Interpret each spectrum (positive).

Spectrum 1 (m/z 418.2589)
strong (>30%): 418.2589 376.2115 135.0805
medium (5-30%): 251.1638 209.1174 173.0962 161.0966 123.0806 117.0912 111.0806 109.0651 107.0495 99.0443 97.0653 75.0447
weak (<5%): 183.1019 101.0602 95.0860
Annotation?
C24H36NO5+; most likely C24H35NO5 as [M+H]+. No structure assigned. Class: Benzene and substituted derivatives. RT = 7.4 min.
Peak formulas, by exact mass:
  75.0447 C3H7O2+
  95.0860 C7H11+
  97.0653 C6H9O+
  99.0443 C5H7O2+
  101.0602 C5H9O2+
  107.0495 C7H7O+
  109.0651 C7H9O+
  111.0806 C7H11O+
  117.0912 C6H13O2+
  135.0805 C9H11O+
  161.0966 C11H13O+
  173.0962 C12H13O+
  183.1019 C10H15O3+
  209.1174 C12H17O3+
  376.2115 C21H30NO5+ loss of C3H6
  418.2589 C24H36NO5+ precursor
Chance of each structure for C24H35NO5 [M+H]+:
  0.14 CC(C)OCC(O)COc1ccc(C(C)(C)c2ccc(OCC(O)CN)cc2)cc1 (in silico)
  0.86 none of these

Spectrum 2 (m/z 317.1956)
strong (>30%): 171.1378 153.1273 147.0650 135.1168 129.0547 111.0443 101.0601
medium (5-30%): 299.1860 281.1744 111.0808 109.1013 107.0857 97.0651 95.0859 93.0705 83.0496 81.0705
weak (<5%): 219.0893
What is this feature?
C16H29O6+; most likely C16H28O6 as [M+H]+. No structure assigned. RT = 8.5 min.
Peak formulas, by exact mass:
  81.0705 C6H9+
  83.0496 C5H7O+
  93.0705 C7H9+
  95.0859 C7H11+
  97.0651 C6H9O+
  101.0601 C5H9O2+
  107.0857 C8H11+
  109.1013 C8H13+
  111.0443 C6H7O2+
  111.0808 C7H11O+
  129.0547 C6H9O3+ loss of C10H20O3
  135.1168 C10H15+ loss of C6H14O6
  147.0650 C6H11O4+ loss of C10H18O2
  153.1273 C10H17O+ loss of C6H12O5
  171.1378 C10H19O2+ loss of C6H10O4
  281.1744 C16H25O4+ loss of 2 H2O
  299.1860 C16H27O5+ loss of H2O

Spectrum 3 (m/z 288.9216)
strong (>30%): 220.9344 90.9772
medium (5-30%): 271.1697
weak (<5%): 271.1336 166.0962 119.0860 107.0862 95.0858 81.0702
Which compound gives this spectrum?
Unassigned. RT = 8.4 min

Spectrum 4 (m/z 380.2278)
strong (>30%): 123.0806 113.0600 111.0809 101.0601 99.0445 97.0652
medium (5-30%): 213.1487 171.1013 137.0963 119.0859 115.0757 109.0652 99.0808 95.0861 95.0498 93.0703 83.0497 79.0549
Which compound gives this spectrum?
C17H34NO8+; most likely C17H30O8 as [M+NH4]+. No structure assigned. RT = 7.5 min.
Peak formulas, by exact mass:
  79.0549 C6H7+
  83.0497 C5H7O+
  93.0703 C7H9+
  95.0498 C6H7O+
  95.0861 C7H11+
  97.0652 C6H9O+
  99.0445 C5H7O2+
  99.0808 C6H11O+
  101.0601 C5H9O2+
  109.0652 C7H9O+
  111.0809 C7H11O+
  113.0600 C6H9O2+
  115.0757 C6H11O2+
  119.0859 C9H11+
  137.0963 C9H13O+
  171.1013 C9H15O3+
  213.1487 C12H21O3+ loss of C5H13NO5

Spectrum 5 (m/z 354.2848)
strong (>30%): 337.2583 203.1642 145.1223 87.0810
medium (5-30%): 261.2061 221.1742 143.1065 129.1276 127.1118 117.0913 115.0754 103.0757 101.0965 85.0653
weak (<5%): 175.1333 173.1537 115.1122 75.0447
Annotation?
C17H40NO6+; most likely C17H36O6 as [M+NH4]+. No structure assigned. Class: Organooxygen compounds. RT = 7.6 min.
Peak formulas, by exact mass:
  85.0653 C5H9O+
  87.0810 C5H11O+
  101.0965 C6H13O+
  103.0757 C5H11O2+
  115.0754 C6H11O2+
  117.0913 C6H13O2+
  127.1118 C8H15O+
  129.1276 C8H17O+
  143.1065 C8H15O2+
  145.1223 C8H17O2+
  173.1537 C10H21O2+ loss of C7H19NO4
  261.2061 C14H29O4+ loss of C3H11NO2
  337.2583 C17H37O6+ loss of NH3
Chance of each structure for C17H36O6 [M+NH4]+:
  0.10 CCOCC(C)OCC(C)OCC(C)OCC(C)OCC(C)O
  0.90 none of these

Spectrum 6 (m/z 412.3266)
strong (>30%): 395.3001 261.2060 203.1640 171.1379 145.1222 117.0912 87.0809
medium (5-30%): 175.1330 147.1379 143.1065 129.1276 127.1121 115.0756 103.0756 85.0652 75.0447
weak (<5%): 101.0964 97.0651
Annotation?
C20H46NO7+; most likely C20H42O7 as [M+NH4]+. No structure assigned. Class: Organooxygen compounds. RT = 8.4 min.
Peak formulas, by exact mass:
  75.0447 C3H7O2+
  85.0652 C5H9O+
  87.0809 C5H11O+
  97.0651 C6H9O+
  101.0964 C6H13O+
  103.0756 C5H11O2+
  115.0756 C6H11O2+
  117.0912 C6H13O2+
  127.1121 C8H15O+
  129.1276 C8H17O+
  143.1065 C8H15O2+
  145.1222 C8H17O2+
  147.1379 C8H19O2+
  171.1379 C10H19O2+
  175.1330 C9H19O3+
  203.1640 C11H23O3+
  395.3001 C20H43O7+ loss of NH3
Chance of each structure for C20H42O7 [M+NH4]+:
  0.18 CCOCC(C)OCC(C)OCC(C)OCC(C)OCC(C)OCC(C)O
  0.03 CCOC(C)COC(C)COC(C)COC(C)COC(C)COC(C)CO
  0.79 none of these

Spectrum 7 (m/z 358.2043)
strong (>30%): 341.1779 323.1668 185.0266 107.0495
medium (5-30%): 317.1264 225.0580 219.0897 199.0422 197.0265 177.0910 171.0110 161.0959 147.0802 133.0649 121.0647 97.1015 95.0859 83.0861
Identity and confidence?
C18H32NO4S+; most likely C18H28O4S as [M+NH4]+. No structure assigned. RT = 8.5 min.
Peak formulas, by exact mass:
  83.0861 C6H11+
  95.0859 C7H11+
  97.1015 C7H13+
  107.0495 C7H7O+
  121.0647 C8H9O+
  133.0649 C9H9O+
  147.0802 C10H11O+
  161.0959 C11H13O+ loss of C7H19NO3S
  171.0110 C7H7O3S+ loss of C11H25NO
  177.0910 C11H13O2+ loss of C7H19NO2S
  185.0266 C8H9O3S+ loss of C10H23NO
  199.0422 C9H11O3S+ loss of C9H21NO
  341.1779 C18H29O4S+ loss of NH3

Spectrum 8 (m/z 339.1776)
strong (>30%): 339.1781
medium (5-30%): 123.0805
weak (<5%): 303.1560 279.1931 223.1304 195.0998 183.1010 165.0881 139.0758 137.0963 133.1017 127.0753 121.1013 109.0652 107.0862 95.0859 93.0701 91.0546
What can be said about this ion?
C16H28NaO6+; most likely C16H28O6 as [M+Na]+. No structure assigned. This ion alone may not settle the call. RT = 8.5 min.
Peak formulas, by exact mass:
  91.0546 C7H7+
  93.0701 C7H9+
  95.0859 C7H11+
  107.0862 C8H11+
  109.0652 C7H9O+
  121.1013 C9H13+
  127.0753 C7H11O2+
  133.1017 C10H13+
  137.0963 C9H13O+
  139.0758 C8H11O2+
  165.0881 C8H14NaO2+ loss of C8H14O4
  195.0998 C9H16NaO3+ loss of C7H12O3
  223.1304 C11H20NaO3+ loss of C5H8O3
  339.1781 C16H28NaO6+ precursor

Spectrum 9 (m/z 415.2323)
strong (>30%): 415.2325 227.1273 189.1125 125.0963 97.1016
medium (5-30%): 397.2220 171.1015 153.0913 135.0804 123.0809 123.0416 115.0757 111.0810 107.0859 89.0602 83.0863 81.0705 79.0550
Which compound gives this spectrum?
Ion formula C21H35O8+; adduct and structure open. RT = 8.0 min.
Peak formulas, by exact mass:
  79.0550 C6H7+
  81.0705 C6H9+
  83.0863 C6H11+
  89.0602 C4H9O2+
  97.1016 C7H13+
  107.0859 C8H11+
  111.0810 C7H11O+
  115.0757 C6H11O2+
  125.0963 C8H13O+
  135.0804 C9H11O+
  153.0913 C9H13O2+
  171.1015 C9H15O3+
  189.1125 C9H17O4+
  397.2220 C21H33O7+ loss of H2O
  415.2325 C21H35O8+ precursor

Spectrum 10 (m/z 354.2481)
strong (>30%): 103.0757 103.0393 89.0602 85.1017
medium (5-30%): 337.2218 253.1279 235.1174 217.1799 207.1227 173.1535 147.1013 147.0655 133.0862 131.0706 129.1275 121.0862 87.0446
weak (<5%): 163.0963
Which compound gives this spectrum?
C16H36NO7+; most likely C16H32O7 as [M+NH4]+. No structure assigned. Class: Carboxylic acids and derivatives. RT = 8.1 min.
Peak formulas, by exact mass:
  85.1017 C6H13+
  87.0446 C4H7O2+
  89.0602 C4H9O2+
  103.0393 C4H7O3+
  103.0757 C5H11O2+
  121.0862 C5H13O3+
  129.1275 C8H17O+
  131.0706 C6H11O3+
  133.0862 C6H13O3+
  147.0655 C6H11O4+
  147.1013 C7H15O3+
  173.1535 C10H21O2+ loss of C6H15NO5
  207.1227 C9H19O5+ loss of C7H17NO2
  217.1799 C12H25O3+ loss of C4H11NO4
  253.1279 C10H21O7+ loss of C6H15N
  337.2218 C16H33O7+ loss of NH3
Chance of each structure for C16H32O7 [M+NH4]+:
  0.43 2-[2-[2-[2-(2-hexoxyethoxy)ethoxy]ethoxy]ethoxy]acetic acid, CCCCCCOCCOCCOCCOCCOCC(=O)O
  0.57 none of these

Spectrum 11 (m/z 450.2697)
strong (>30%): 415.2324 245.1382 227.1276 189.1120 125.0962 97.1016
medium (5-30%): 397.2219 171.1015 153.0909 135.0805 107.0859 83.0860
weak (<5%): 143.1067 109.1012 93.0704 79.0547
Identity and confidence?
Best ion formula, uncertain: C21H40NO9+. RT = 7.8 min.
Peak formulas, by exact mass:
  83.0860 C6H11+
  97.1016 C7H13+
  107.0859 C8H11+
  125.0962 C8H13O+
  135.0805 C9H11O+
  153.0909 C9H13O2+
  171.1015 C9H15O3+
  189.1120 C9H17O4+
  227.1276 C12H19O4+
  245.1382 C12H21O5+
  397.2219 C21H33O7+ loss of 2 H2O + NH3
  415.2324 C21H35O8+ loss of H2O + NH3

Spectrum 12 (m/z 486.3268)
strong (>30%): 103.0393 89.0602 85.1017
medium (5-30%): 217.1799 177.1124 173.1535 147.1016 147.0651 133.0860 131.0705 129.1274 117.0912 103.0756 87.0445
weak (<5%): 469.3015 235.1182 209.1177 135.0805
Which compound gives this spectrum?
C22H48NO10+; most likely C22H44O10 as [M+NH4]+. No structure assigned. RT = 8.3 min.
Peak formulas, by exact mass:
  85.1017 C6H13+
  87.0445 C4H7O2+
  89.0602 C4H9O2+
  103.0393 C4H7O3+
  103.0756 C5H11O2+
  117.0912 C6H13O2+
  129.1274 C8H17O+
  131.0705 C6H11O3+
  133.0860 C6H13O3+
  135.0805 C9H11O+
  147.0651 C6H11O4+
  147.1016 C7H15O3+
  173.1535 C10H21O2+
  177.1124 C8H17O4+
  217.1799 C12H25O3+
  235.1182 C10H19O6+
  469.3015 C22H45O10+ loss of NH3
Chance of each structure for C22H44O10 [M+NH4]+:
  0.45 CCCCCCOCCOCCOCCOCCOCCOCCOCCOCC(=O)O
  0.55 none of these

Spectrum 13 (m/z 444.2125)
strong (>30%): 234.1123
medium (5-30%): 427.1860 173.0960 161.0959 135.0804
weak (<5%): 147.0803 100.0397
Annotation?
Ion formula C23H30N3O6+; adduct and structure open. Class: Benzene and substituted derivatives. RT = 8.1 min.
Peak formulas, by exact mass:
  135.0804 C9H11O+
  161.0959 C11H13O+
  173.0960 C12H13O+
  234.1123 C13H16NO3+
  427.1860 C23H27N2O6+ loss of NH3

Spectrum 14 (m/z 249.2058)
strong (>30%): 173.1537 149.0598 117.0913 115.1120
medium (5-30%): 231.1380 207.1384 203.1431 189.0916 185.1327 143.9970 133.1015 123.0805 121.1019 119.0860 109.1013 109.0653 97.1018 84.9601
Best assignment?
C13H29O4+; most likely C13H28O4 as [M+H]+. No structure assigned. Class: Organooxygen compounds. RT = 8.0 min.
Peak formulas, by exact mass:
  97.1018 C7H13+ loss of C6H16O4
  109.0653 C7H9O+ loss of C6H20O3
  109.1013 C8H13+ loss of C5H16O4
  115.1120 C7H15O+ loss of C6H14O3
  117.0913 C6H13O2+ loss of C7H16O2
  119.0860 C9H11+ loss of C4H18O4
  121.1019 C9H13+ loss of C4H16O4
  133.1015 C10H13+ loss of C3H16O4
  173.1537 C10H21O2+ loss of C3H8O2

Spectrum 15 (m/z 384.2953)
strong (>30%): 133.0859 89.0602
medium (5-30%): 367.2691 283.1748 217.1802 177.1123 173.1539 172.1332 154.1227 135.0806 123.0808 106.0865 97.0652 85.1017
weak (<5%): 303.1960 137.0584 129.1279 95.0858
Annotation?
C18H42NO7+; most likely C18H38O7 as [M+NH4]+. No structure assigned. RT = 8.0 min.
Peak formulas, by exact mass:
  85.1017 C6H13+
  89.0602 C4H9O2+
  95.0858 C7H11+
  97.0652 C6H9O+
  129.1279 C8H17O+
  133.0859 C6H13O3+
  135.0806 C9H11O+
  154.1227 C9H16NO+
  172.1332 C9H18NO2+
  173.1539 C10H21O2+
  177.1123 C8H17O4+
  283.1748 C12H27O7+ loss of C6H15N
  367.2691 C18H39O7+ loss of NH3

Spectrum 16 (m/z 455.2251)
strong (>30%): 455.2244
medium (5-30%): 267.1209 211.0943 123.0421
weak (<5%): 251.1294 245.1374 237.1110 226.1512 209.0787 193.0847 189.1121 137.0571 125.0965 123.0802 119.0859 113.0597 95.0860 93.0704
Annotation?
C21H36NaO9+; most likely C21H36O9 as [M+Na]+. No structure assigned. RT = 7.8 min.
Peak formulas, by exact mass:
  93.0704 C7H9+
  95.0860 C7H11+
  113.0597 C6H9O2+
  119.0859 C9H11+
  123.0421 C5H8NaO2+
  125.0965 C8H13O+
  137.0571 C6H10NaO2+
  189.1121 C9H17O4+
  193.0847 C9H14NaO3+
  209.0787 C9H14NaO4+
  211.0943 C9H16NaO4+
  237.1110 C11H18NaO4+
  245.1374 C10H22NaO5+
  251.1294 C14H19O4+
  267.1209 C12H20NaO5+ loss of C9H16O4
  455.2244 C21H36NaO9+ precursor

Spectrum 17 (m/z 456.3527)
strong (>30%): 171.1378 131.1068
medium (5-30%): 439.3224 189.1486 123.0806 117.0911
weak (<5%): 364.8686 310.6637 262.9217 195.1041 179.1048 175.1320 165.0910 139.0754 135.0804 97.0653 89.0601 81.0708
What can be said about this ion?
C22H50NO8+; most likely C22H46O8 as [M+NH4]+. No structure assigned. Class: Organooxygen compounds. RT = 8.5 min.
Peak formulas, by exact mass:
  89.0601 C4H9O2+
  117.0911 C6H13O2+
  131.1068 C7H15O2+
  171.1378 C10H19O2+
  189.1486 C10H21O3+
Chance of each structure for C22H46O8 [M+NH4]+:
  0.23 COCC(C)OCC(C)OCC(C)OCC(C)OCC(C)OCC(C)OCC(C)O
  0.06 COC(C)COC(C)COC(C)COC(C)COC(C)COC(C)COC(C)CO
  0.03 CC(O)CCOC(C)COC(C)COC(C)COC(C)COC(C)COC(C)CO
  0.68 none of these

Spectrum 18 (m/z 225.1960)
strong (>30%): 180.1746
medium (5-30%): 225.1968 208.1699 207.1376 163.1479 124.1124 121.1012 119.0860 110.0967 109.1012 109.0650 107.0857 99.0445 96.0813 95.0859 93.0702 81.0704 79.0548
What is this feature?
Ion formula C13H25N2O+; adduct and structure open. RT = 8.2 min.
Peak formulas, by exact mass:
  79.0548 C6H7+ loss of C7H18N2O
  81.0704 C6H9+ loss of C7H16N2O
  93.0702 C7H9+ loss of C6H16N2O
  95.0859 C7H11+ loss of C6H14N2O
  96.0813 C6H10N+ loss of C7H15NO
  107.0857 C8H11+ loss of C5H14N2O
  109.0650 C7H9O+ loss of C6H16N2
  109.1012 C8H13+ loss of C5H12N2O
  110.0967 C7H12N+ loss of C6H13NO
  119.0860 C9H11+ loss of C4H14N2O
  121.1012 C9H13+ loss of C4H12N2O
  124.1124 C8H14N+ loss of C5H11NO
  163.1479 C12H19+ loss of CH6N2O
  180.1746 C12H22N+ loss of CH3NO
  208.1699 C13H22NO+ loss of NH3
  225.1968 C13H25N2O+ precursor

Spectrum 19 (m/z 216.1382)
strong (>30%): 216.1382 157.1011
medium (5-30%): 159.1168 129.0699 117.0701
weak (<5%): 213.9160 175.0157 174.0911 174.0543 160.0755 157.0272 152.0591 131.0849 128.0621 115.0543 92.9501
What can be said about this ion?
Ion formula C14H18NO+; adduct and structure open. RT = 7.6 min.
Peak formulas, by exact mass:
  117.0701 C9H9+ loss of C5H9NO
  129.0699 C10H9+ loss of C4H9NO
  157.1011 C12H13+ loss of C2H5NO
  159.1168 C12H15+ loss of C2H3NO
  160.0755 C10H10NO+ loss of C4H8
  174.0911 C11H12NO+ loss of C3H6
  216.1382 C14H18NO+ precursor

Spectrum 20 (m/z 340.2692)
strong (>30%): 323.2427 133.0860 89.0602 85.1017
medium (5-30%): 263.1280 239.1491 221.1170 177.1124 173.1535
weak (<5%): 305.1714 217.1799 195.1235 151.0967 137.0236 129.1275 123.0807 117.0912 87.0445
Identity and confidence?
C16H38NO6+; most likely C16H34O6 as [M+NH4]+. No structure assigned. RT = 7.9 min.
Peak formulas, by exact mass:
  85.1017 C6H13+
  89.0602 C4H9O2+
  129.1275 C8H17O+
  133.0860 C6H13O3+
  173.1535 C10H21O2+ loss of C6H17NO4
  177.1124 C8H17O4+ loss of C8H21NO2
  239.1491 C10H23O6+ loss of C6H15N
  323.2427 C16H35O6+ loss of NH3
Chance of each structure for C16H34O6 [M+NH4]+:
  0.30 2-[2-[2-[2-(2-hexoxyethoxy)ethoxy]ethoxy]ethoxy]ethanol, CCCCCCOCCOCCOCCOCCOCCO
  0.12 CC(C)CCCOCCOCCOCCOCCOCCO
  0.11 CCC(C)CCOCCOCCOCCOCCOCCO
  0.47 none of these

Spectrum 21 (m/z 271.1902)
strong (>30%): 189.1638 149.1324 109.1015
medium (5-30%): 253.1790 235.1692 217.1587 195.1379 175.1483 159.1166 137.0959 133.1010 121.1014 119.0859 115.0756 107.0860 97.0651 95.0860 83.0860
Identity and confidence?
C15H27O4+; most likely C15H26O4 as [M+H]+. No structure assigned. RT = 7.7 min.
Peak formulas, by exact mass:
  83.0860 C6H11+ loss of C9H16O4
  95.0860 C7H11+ loss of C8H16O4
  97.0651 C6H9O+ loss of C9H18O3
  107.0860 C8H11+ loss of C7H16O4
  109.1015 C8H13+ loss of C7H14O4
  115.0756 C6H11O2+ loss of C9H16O2
  119.0859 C9H11+ loss of C6H16O4
  121.1014 C9H13+ loss of C6H14O4
  133.1010 C10H13+ loss of C5H14O4
  137.0959 C9H13O+ loss of C6H14O3
  149.1324 C11H17+ loss of C4H10O4
  159.1166 C12H15+ loss of C3H12O4
  175.1483 C13H19+ loss of C2H8O4
  189.1638 C14H21+ loss of CH6O4
  195.1379 C12H19O2+ loss of C3H8O2
  217.1587 C15H21O+ loss of 3 H2O
  235.1692 C15H23O2+ loss of 2 H2O

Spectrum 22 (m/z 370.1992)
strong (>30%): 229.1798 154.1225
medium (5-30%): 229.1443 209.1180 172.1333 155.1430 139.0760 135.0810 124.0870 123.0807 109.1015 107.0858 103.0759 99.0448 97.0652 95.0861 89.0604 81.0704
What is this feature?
Level 3: LPE 10:0 | C15H32NO7P | [M+H]+. RT = 7.4 min.
Peak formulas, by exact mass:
  81.0704 C6H9+
  89.0604 C4H9O2+
  95.0861 C7H11+
  97.0652 C6H9O+
  99.0448 C5H7O2+
  103.0759 C5H11O2+
  107.0858 C8H11+
  109.1015 C8H13+
  135.0810 C9H11O+
  139.0760 C8H11O2+
  154.1225 C9H16NO+
  155.1430 C10H19O+
  172.1333 C9H18NO2+ loss of C6H15O5P
  209.1180 C12H17O3+ loss of C3H16NO4P
  229.1443 C12H21O4+ loss of C3H12NO3P
  229.1798 C13H25O3+ loss of C2H8NO4P

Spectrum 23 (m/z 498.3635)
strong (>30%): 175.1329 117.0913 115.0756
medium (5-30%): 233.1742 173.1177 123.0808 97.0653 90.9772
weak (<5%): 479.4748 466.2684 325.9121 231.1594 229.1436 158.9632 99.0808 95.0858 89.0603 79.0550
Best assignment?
C24H52NO9+; most likely C24H48O9 as [M+NH4]+. No structure assigned. RT = 8.0 min.
Peak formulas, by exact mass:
  89.0603 C4H9O2+
  95.0858 C7H11+
  97.0653 C6H9O+
  99.0808 C6H11O+
  115.0756 C6H11O2+
  117.0913 C6H13O2+
  173.1177 C9H17O3+
  175.1329 C9H19O3+
  229.1436 C12H21O4+
  231.1594 C12H23O4+

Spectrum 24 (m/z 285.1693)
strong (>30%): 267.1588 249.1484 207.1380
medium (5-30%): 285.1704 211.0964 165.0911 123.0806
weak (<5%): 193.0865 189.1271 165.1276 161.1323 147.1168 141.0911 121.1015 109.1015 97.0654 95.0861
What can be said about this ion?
C15H25O5+; most likely C15H24O5 as [M+H]+. No structure assigned. RT = 8.0 min.
Peak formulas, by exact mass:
  109.1015 C8H13+ loss of C7H12O5
  141.0911 C8H13O2+ loss of C7H12O3
  165.0911 C10H13O2+ loss of C5H12O3
  165.1276 C11H17O+ loss of C4H8O4
  207.1380 C13H19O2+ loss of C2H6O3
  211.0964 C11H15O4+ loss of C4H10O
  249.1484 C15H21O3+ loss of 2 H2O
  267.1588 C15H23O4+ loss of H2O
  285.1704 C15H25O5+ precursor
Chance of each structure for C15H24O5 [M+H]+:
  0.15 Dihydroartemisinin, CC1CCC2C(C)C(O)OC3OC4(C)CCC1C32OO4
  0.03 CC(C)(C)C1(O)CC2OCCC23COC2OCC(O)C231
  0.82 none of these

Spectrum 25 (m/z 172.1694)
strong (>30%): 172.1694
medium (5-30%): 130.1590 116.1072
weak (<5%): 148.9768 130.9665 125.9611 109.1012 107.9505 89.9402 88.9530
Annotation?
C10H22NO+; most likely C10H21NO as [M+H]+. No structure assigned. RT = 8.3 min.
Peak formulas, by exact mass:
  109.1012 C8H13+ loss of C2H9NO
  116.1072 C6H14NO+ loss of C4H8
  130.1590 C8H20N+ loss of C2H2O
  172.1694 C10H22NO+ precursor
Chance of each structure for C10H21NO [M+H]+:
  0.17 N,N-Dibutylacetamide, CCCCN(CCCC)C(C)=O
  0.83 none of these

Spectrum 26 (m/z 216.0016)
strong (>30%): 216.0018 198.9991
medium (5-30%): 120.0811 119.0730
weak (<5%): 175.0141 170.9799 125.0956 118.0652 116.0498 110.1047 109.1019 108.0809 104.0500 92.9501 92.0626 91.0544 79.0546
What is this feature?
C8H11BrNO+; most likely C8H10BrNO as [M+H]+. No structure assigned. RT = 8.1 min.
Peak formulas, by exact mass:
  79.0546 C6H7+ loss of C2H4BrNO
  91.0544 C7H7+ loss of CH4BrNO
  104.0500 C7H6N+ loss of CH5BrO
  108.0809 C7H10N+ loss of CHBrO
  118.0652 C8H8N+ loss of H3BrO
  119.0730 C8H9N+•
  120.0811 C8H10N+ loss of HBrO
  198.9991 C8H10BrN+•
  216.0018 C8H11BrNO+ precursor

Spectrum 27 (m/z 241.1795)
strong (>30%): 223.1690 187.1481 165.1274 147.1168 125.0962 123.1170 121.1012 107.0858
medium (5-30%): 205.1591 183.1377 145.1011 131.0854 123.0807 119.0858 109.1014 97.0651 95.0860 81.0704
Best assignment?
Level 3: related to the [M+H]+ ion of ilicic acid, C=C(C(=O)O)C1CCC2(C)CCCC(C)(O)C2C1, with -C (-12.0000 Da). Ion C14H25O3+, neutral C14H24O3. The scaffold is a hypothesis. RT = 8.4 min.
Peak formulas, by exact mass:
  81.0704 C6H9+ loss of C8H16O3
  95.0860 C7H11+ loss of C7H14O3
  97.0651 C6H9O+ loss of C8H16O2
  107.0858 C8H11+ loss of C6H14O3
  109.1014 C8H13+ loss of C6H12O3
  119.0858 C9H11+ loss of C5H14O3
  121.1012 C9H13+ loss of C5H12O3
  123.1170 C9H15+ loss of C5H10O3
  125.0962 C8H13O+ loss of C6H12O2
  131.0854 C10H11+ loss of C4H14O3
  145.1011 C11H13+ loss of C3H12O3
  147.1168 C11H15+ loss of C3H10O3
  165.1274 C11H17O+ loss of C3H8O2
  183.1377 C11H19O2+ loss of C3H6O
  187.1481 C14H19+ loss of 3 H2O
  205.1591 C14H21O+ loss of 2 H2O
  223.1690 C14H23O2+ loss of H2O

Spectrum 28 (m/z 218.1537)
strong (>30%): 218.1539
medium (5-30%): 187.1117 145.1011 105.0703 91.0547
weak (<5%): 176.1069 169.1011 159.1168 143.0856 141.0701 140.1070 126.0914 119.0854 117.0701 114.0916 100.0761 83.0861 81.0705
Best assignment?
C14H20NO+; most likely C14H19NO as [M+H]+. No structure assigned. RT = 7.6 min.
Peak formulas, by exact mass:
  81.0705 C6H9+ loss of C8H11NO
  83.0861 C6H11+ loss of C8H9NO
  91.0547 C7H7+ loss of C7H13NO
  100.0761 C5H10NO+ loss of C9H10
  105.0703 C8H9+ loss of C6H11NO
  114.0916 C6H12NO+ loss of C8H8
  117.0701 C9H9+ loss of C5H11NO
  126.0914 C7H12NO+ loss of C7H8
  140.1070 C8H14NO+ loss of C6H6
  143.0856 C11H11+ loss of C3H9NO
  145.1011 C11H13+ loss of C3H7NO
  159.1168 C12H15+ loss of C2H5NO
  169.1011 C13H13+ loss of CH7NO
  176.1069 C11H14NO+ loss of C3H6
  187.1117 C13H15O+ loss of CH5N
  218.1539 C14H20NO+ precursor

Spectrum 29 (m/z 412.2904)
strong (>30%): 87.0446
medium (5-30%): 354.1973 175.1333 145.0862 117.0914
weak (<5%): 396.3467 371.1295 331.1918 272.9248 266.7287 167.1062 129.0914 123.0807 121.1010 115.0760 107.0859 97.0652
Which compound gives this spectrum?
C19H42NO8+; most likely C19H38O8 as [M+NH4]+. No structure assigned. RT = 7.7 min.
Peak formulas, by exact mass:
  87.0446 C4H7O2+
  117.0914 C6H13O2+
  129.0914 C7H13O2+
  145.0862 C7H13O3+
  175.1333 C9H19O3+
Chance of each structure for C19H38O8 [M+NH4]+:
  0.14 CC(O)COC(C)COC(C)COC(C)COC(C)COC(C)COC=O (in silico)
  0.06 CC(COC(C)COC(C)COC(C)COC(C)COC(C)CO)OC=O (in silico)
  0.80 none of these

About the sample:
Acquired on: Q Exactive
Run type: blank
Study: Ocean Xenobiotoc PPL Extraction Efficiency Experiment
